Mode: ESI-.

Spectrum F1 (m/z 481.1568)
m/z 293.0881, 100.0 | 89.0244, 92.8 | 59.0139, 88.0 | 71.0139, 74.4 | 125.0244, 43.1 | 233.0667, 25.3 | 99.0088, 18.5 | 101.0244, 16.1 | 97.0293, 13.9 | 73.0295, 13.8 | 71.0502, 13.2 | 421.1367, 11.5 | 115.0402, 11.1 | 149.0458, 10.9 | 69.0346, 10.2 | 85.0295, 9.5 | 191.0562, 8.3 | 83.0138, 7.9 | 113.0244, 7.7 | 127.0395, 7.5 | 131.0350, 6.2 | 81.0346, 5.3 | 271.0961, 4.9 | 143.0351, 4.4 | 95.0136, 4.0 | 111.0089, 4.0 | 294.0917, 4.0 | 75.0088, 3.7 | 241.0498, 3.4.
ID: Fragment formulas: 293.0881 C11H17O9-, 89.0244 C3H5O3-, 59.0139 C2H3O2-. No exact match. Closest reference: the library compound, Cc1occc(=O)c1OC1OC(COC2OCC(O)(CO)C2O)C(O)C(O)C1O ([M+HCOO]- 465.1250), shifted by +16.0313 (+CH4). Ion C19H29O14-, neutral C18H28O12. Energy setting: 27.5.

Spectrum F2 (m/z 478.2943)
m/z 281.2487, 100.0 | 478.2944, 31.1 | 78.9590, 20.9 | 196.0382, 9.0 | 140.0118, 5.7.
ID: Main product ions: 281.2487 C18H33O2-, 196.0382 C5H11NO5P-, 140.0118 C2H7NO4P-, 78.9590 O3P-. Level 3: LPE 18:1 | C23H46NO7P | [M-H]-. Energy setting: 27.5.

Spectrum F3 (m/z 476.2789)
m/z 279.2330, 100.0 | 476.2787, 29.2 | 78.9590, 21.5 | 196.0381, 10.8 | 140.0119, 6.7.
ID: Fragments are those of a lysophosphatidylethanolamine. Mass fits LPE 18:2, C23H44NO7P, as [M-H]-. Energy setting: 27.5.

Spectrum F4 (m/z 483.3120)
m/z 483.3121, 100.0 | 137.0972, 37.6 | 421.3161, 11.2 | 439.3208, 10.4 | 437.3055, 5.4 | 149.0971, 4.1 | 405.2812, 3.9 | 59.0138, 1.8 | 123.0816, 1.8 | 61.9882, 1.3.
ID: Peaks explained: 439.3208 C29H43O3-, 437.3055 C29H41O3-, 137.0972 C9H13O-. Ion formula C30H43O5-; adduct and structure open. Estimated probability 0.90. Energy setting: 27.5.

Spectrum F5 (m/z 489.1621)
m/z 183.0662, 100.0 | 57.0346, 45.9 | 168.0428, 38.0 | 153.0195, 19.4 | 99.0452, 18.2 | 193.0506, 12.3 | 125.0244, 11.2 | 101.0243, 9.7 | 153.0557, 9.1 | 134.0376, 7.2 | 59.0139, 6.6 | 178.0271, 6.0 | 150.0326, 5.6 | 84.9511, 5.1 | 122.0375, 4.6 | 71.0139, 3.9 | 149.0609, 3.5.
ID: Fragments: 183.0662 C9H11O4-, 153.0195 C7H5O4-, 99.0452 C5H7O2-, 57.0346 C3H5O-. C21H29O13-; most likely C21H30O13 as [M-H]-. No structure assigned. Estimated probability 0.98. Energy setting: 27.5.
Possible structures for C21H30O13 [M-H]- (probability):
  COc1cc(CO)cc(OC)c1OC1OC(COC(=O)CC(C)(O)CC(=O)O)C(O)C(O)C1O (in silico): 0.13
  none of these: 0.87

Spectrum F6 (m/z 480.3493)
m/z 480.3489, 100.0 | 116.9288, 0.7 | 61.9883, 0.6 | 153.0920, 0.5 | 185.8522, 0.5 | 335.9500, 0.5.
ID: Not annotated. Energy setting: 27.5.

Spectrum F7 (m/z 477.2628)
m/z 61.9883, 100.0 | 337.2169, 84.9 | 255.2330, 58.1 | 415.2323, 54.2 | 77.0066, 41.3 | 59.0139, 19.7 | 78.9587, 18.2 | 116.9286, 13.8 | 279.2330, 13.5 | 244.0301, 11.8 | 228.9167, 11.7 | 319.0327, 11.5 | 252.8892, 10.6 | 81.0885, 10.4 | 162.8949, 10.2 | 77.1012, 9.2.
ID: No confident match or formula. Energy setting: 27.5.

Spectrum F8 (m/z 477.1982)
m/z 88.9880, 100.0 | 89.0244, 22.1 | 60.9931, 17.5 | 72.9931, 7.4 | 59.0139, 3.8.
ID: Peaks explained: 89.0244 C3H5O3-, 88.9880 C2HO4-, 72.9931 C2HO3-, 60.9931 CHO3-. Ion formula C21H33O12-; adduct and structure open. Estimated probability 0.95. Energy setting: 27.5.

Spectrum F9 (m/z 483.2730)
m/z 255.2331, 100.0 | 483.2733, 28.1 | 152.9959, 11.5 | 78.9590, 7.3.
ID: Fragment formulas: 255.2331 C16H31O2-, 152.9959 C3H6O5P-, 78.9590 O3P-. lysophosphatidylglycerol; LPG 16:0; C22H45O9P; [M-H]-. Branching and the place of the chain on the backbone are not determined. Energy setting: 27.5.

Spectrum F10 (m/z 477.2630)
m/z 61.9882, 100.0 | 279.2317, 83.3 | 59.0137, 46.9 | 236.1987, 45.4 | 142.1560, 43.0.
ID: Unassigned. Energy setting: 27.5.

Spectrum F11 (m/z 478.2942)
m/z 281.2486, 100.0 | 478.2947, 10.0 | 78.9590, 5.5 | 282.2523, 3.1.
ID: Fragments: 281.2486 C18H33O2-, 78.9590 O3P-. Level 3: LPE 18:1 | C23H46NO7P | [M-H]-. Energy setting: 27.5.

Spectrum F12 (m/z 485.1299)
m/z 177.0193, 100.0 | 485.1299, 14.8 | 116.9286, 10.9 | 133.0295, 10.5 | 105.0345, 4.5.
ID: Main product ions: 177.0193 C9H5O4-, 133.0295 C8H5O2-, 105.0345 C7H5O-. Level 4: C21H26O13 | [M-H]-. Energy setting: 27.5.

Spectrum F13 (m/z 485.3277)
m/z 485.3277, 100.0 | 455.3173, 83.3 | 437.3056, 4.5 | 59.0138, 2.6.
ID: Fragments: 455.3173 C29H43O4-, 437.3056 C29H41O3-. Ion formula C30H45O5-; adduct and structure open. Estimated probability 1.00. Energy setting: 27.5.

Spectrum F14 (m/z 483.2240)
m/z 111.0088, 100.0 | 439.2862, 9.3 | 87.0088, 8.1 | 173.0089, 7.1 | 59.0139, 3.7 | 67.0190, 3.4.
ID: Assigned ions: 173.0089 C6H5O6-, 111.0088 C5H3O3-, 87.0088 C3H3O3-. C24H35O10-; most likely C24H36O10 as [M-H]-. No structure assigned. Estimated probability 0.98. Energy setting: 27.5.

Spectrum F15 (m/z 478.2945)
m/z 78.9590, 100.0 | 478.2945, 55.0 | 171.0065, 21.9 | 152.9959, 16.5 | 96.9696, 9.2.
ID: Fragments: 171.0065 C3H8O6P-, 152.9959 C3H6O5P-, 78.9590 O3P-. C23H45NO7P-; most likely C23H46NO7P as [M-H]-. No structure assigned. Estimated probability 0.99. Energy setting: 27.5.
Possible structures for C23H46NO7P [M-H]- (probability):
  GP-NAE 18:1, CCCCCCCCC=CCCCCCCCC(=O)NCCOP(=O)(O)OCC(O)CO: 0.49
  CCCCCCCCC=CCCCCCCCC(=O)C(CN)OP(=O)(O)OCC(O)CO: 0.08
  none of these: 0.43

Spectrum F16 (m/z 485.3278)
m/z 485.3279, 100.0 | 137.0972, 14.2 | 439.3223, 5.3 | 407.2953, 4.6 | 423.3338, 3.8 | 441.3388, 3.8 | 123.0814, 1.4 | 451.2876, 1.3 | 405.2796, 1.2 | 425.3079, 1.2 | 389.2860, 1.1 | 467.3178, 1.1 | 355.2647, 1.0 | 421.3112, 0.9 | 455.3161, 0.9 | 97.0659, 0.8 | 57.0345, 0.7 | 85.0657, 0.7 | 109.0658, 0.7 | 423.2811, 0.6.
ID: Fragment formulas: 439.3223 C29H43O3-, 407.2953 C28H39O2-, 137.0972 C9H13O-, 123.0814 C8H11O-. Ion formula C30H45O5-; adduct and structure open. Estimated probability 0.99. Energy setting: 27.5.

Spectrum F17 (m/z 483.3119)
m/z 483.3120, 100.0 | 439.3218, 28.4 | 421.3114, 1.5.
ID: Main product ions: 439.3218 C29H43O3-, 421.3114 C29H41O2-. Ion formula C30H43O5-; adduct and structure open. Estimated probability 1.00. Energy setting: 27.5.

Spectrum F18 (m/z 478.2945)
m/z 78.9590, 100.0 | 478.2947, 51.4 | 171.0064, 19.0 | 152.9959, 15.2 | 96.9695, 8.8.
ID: Main product ions: 171.0064 C3H8O6P-, 152.9959 C3H6O5P-, 78.9590 O3P-. C23H45NO7P-; most likely C23H46NO7P as [M-H]-. No structure assigned. Estimated probability 0.99. Energy setting: 27.5.
Possible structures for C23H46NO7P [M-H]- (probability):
  GP-NAE 18:1, CCCCCCCCC=CCCCCCCCC(=O)NCCOP(=O)(O)OCC(O)CO: 0.49
  CCCCCCCCC=CCCCCCCCC(=O)C(CN)OP(=O)(O)OCC(O)CO: 0.08
  none of these: 0.43

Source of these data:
Source given for the study: Manihot esculenta
Acquired on: Q Exactive
Data set: Reference metabolome of Manihot esculenta, several tissues, redundant spectra removed
